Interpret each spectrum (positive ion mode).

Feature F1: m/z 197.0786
peakList = {197.0787: (999, "C8H14NaO4+ (precursor)"), 123.0417: (767, "C5H8NaO2+ (loss of C3H6O2)"), 123.0807: (472, "C8H11O+ (loss of H3NaO3)"), 137.0961: 337, 139.0754: (318, "C8H11O2+ (loss of H3NaO2)"), 113.9639: 209, 109.1015: 202, 179.1068: 185, 83.0105: (141, "C2H4NaO2+ (loss of C6H10O2)"), 95.0855: (140, "C7H11+ (loss of CH3NaO4)")}
Assignment: Likely formula C8H14O4 ([M+Na]+, ion C8H14NaO4+). RT = 3.7 min

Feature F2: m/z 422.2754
peakList = {98.0966: 999, 422.2754: (749, "C20H40NO8+ (precursor)"), 202.1440: (371, "C10H20NO3+"), 260.1862: (370, "C13H26NO4+ (loss of C7H14O4)"), 156.1386: (106, "C9H18NO+"), 126.0911: 51, 318.2276: 37, 87.0443: 34, 81.0702: 32, 144.1018: 28}
Assignment: The ion is best explained as C20H40NO8+. RT = 6.1 min

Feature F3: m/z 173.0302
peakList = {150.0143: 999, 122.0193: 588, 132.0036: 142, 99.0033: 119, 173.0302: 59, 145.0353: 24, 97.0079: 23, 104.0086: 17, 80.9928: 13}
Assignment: Unknown. RT = 7.6 min

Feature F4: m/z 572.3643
peakList = {87.0442: (999, "C4H7O2+"), 173.1177: (153, "C9H17O3+"), 115.0755: (122, "C6H11O2+"), 113.0597: (93, "C6H9O2+"), 99.0803: (51, "C6H11O+"), 201.1125: (50, "C10H17O4+"), 117.0914: (44, "C6H13O2+"), 231.1588: 28, 103.0392: 24, 133.0857: 23}
Assignment: Likely formula C26H50O12 ([M+NH4]+, ion C26H54NO12+). RT = 9.0 min

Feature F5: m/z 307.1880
peakList = {307.1883: (999, "C16H28NaO4+ (precursor)"), 249.1825: (120, "C14H26NaO2+ (loss of C2H2O2)"), 247.1683: 34, 247.1294: 26, 286.0468: 24}
Assignment: The ion is C16H28NaO4+. RT = 9.9 min

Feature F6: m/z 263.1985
peakList = {263.1989: (999, "C15H28NaO2+ (precursor)"), 123.0805: (120, "C8H11O+ (loss of C7H17NaO)"), 109.1016: (51, "C8H13+ (loss of C7H15NaO2)"), 98.0102: 51, 107.0856: (44, "C8H11+ (loss of C7H17NaO2)"), 222.1215: 42, 103.0762: (39, "C5H11O2+ (loss of C10H17Na)")}
Assignment: The ion is C15H28NaO2+. This ion alone may not settle the call. RT = 10.4 min

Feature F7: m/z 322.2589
peakList = {151.0966: (999, "C6H15O4+ (loss of C10H21NO)"), 89.0598: (915, "C4H9O2+"), 299.0621: 592, 133.0860: (369, "C6H13O3+ (loss of C10H23NO2)"), 85.1013: (318, "C6H13+"), 277.2378: (315, "C15H33O4+ (loss of CH3NO)"), 179.0917: (134, "C7H15O5+ (loss of C9H21N)"), 305.2698: 105, 283.0308: 101, 107.0704: (84, "C4H11O3+")}
Assignment: Likely formula C16H32O5 ([M+NH4]+, ion C16H36NO5+). RT = 10.6 min.
Structure candidates for C16H32O5 [M+NH4]+, most likely first: CCCCCCCCCOCCOCCOCCOC=O (in silico) (16%); something else (84%)

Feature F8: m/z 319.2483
peakList = {89.0599: 999, 151.0972: (553, "C6H15O4+ (loss of C11H20O)"), 85.1014: (379, "C6H13+"), 133.0861: 190, 123.0812: (93, "C8H11O+ (loss of C9H24O4)"), 272.8446: 70, 95.0851: (64, "C7H11+"), 158.8516: 60}
Assignment: Ion formula probably C17H35O5+. This ion alone may not settle the call. RT = 10.8 min

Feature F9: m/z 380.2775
peakList = {222.1468: (999, "C11H21NNaO2+ (loss of C9H18O2)"), 81.0188: (999, "CH5O4+"), 94.0264: (652, "C3H5NNaO+"), 193.1439: (306, "C9H21O4+ (loss of C11H18NNa)"), 238.1417: (286, "C11H21NNaO3+ (loss of C9H18O)"), 150.0890: (273, "C7H13NNaO+"), 164.1046: (263, "C8H15NNaO+"), 136.0735: (236, "C6H11NNaO+"), 178.1205: (233, "C9H17NNaO+"), 208.1312: (181, "C10H19NNaO2+ (loss of C10H20O2)")}
Assignment: The ion is C20H39NNaO4+. This ion alone may not settle the call. RT = 11.0 min

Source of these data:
Source given for the study: environmental samples
MS platform: Q Exactive
Preparation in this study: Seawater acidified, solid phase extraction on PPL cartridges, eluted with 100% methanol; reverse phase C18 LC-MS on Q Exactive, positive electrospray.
This injection: extract: solid phase extraction (PPL), methanol; setting: oxycline; material: dissolved organic matter from seawater (PPL extract); method: C18 reverse phase, Q Exactive, positive ESI
Data set: Lab ETNP 2017 and 2018
